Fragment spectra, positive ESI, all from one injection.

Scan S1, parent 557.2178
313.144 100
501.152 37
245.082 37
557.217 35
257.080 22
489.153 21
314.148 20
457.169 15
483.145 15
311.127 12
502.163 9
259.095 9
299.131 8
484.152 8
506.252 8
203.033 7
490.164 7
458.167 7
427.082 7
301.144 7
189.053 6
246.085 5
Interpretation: C33H33O8+; most likely C33H32O8 as [M+H]+. No structure assigned. RT 465 s.
Peaks: m/z 245.082 C14H13O4+; m/z 257.080 C15H13O4+; m/z 259.095 C15H15O4+; m/z 301.144 C18H21O4+; m/z 311.127 C19H19O4+; m/z 313.144 C19H21O4+; m/z 427.082 C25H15O7+; m/z 483.145 C29H23O7+ loss of C4H10O; m/z 489.153 C28H25O8+ loss of C5H8; m/z 501.152 C29H25O8+ loss of C4H8; m/z 557.217 C33H33O8+ (precursor)

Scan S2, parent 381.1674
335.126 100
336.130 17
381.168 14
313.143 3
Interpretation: C21H26NaO5+; most likely C21H26O5 as [M+Na]+. No structure assigned. RT 481 s.
Peaks: m/z 335.126 C19H20NaO4+ loss of C2H6O; m/z 381.168 C21H26NaO5+ (precursor)

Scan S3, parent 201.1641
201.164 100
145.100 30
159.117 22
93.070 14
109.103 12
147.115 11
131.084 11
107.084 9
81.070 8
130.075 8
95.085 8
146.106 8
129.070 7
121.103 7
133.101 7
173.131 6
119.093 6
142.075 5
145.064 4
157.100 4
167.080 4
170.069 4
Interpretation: Ion formula C15H21+; adduct and structure open. RT 513 s.
Peaks: m/z 81.070 C6H9+; m/z 93.070 C7H9+; m/z 95.085 C7H11+; m/z 129.070 C10H9+ loss of C5H12; m/z 131.084 C10H11+ loss of C5H10; m/z 133.101 C10H13+ loss of C5H8; m/z 145.100 C11H13+ loss of C4H8; m/z 159.117 C12H15+ loss of C3H6; m/z 201.164 C15H21+ (precursor)

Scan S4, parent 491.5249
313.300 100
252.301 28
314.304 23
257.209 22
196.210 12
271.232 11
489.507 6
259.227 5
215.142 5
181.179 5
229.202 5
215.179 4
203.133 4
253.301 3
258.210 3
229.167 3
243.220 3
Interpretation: Unknown. RT 522 s.

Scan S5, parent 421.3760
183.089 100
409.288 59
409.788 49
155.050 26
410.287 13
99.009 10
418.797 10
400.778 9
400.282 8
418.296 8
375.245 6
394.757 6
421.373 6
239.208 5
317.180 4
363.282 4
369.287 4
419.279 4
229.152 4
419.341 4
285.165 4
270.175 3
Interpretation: Unknown. RT 524 s.

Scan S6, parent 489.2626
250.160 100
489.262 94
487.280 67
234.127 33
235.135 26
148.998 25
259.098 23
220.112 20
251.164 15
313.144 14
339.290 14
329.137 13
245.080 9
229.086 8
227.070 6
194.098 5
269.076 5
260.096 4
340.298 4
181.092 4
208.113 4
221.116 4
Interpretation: Not annotated. RT 534 s.

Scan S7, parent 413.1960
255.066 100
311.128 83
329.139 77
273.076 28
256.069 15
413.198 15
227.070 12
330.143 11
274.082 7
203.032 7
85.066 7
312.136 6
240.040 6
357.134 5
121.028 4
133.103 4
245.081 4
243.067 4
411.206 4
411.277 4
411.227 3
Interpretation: Ion formula C24H29O6+; adduct and structure open. RT 536 s.
Peaks: m/z 121.028 C7H5O2+; m/z 227.070 C14H11O3+; m/z 245.081 C14H13O4+; m/z 255.066 C15H11O4+; m/z 273.076 C15H13O5+; m/z 311.128 C19H19O4+; m/z 329.139 C19H21O5+ loss of C5H8O; m/z 357.134 C20H21O6+ loss of C4H8; m/z 413.198 C24H29O6+ (precursor)

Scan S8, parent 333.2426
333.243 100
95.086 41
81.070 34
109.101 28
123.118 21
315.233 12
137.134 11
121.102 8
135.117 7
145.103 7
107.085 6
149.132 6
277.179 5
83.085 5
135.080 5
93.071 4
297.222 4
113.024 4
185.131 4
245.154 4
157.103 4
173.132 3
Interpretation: Ion formula C21H33O3+; adduct and structure open. RT 541 s.
Peaks: m/z 81.070 C6H9+; m/z 83.085 C6H11+; m/z 93.071 C7H9+; m/z 95.086 C7H11+; m/z 107.085 C8H11+; m/z 109.101 C8H13+; m/z 121.102 C9H13+; m/z 123.118 C9H15+; m/z 135.080 C9H11O+; m/z 135.117 C10H15+; m/z 149.132 C11H17+; m/z 173.132 C13H17+; m/z 245.154 C16H21O2+ loss of C5H12O; m/z 277.179 C17H25O3+ loss of C4H8; m/z 297.222 C21H29O+ loss of 2 H2O; m/z 315.233 C21H31O2+ loss of H2O; m/z 333.243 C21H33O3+ (precursor)

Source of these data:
Species: Citrus sinensis
MS platform: maXis 4G
Preparation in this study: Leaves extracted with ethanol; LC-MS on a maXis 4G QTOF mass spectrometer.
Material: leaf
Method: maXis 4G LC-MS
Extract: ethanol
Dataset: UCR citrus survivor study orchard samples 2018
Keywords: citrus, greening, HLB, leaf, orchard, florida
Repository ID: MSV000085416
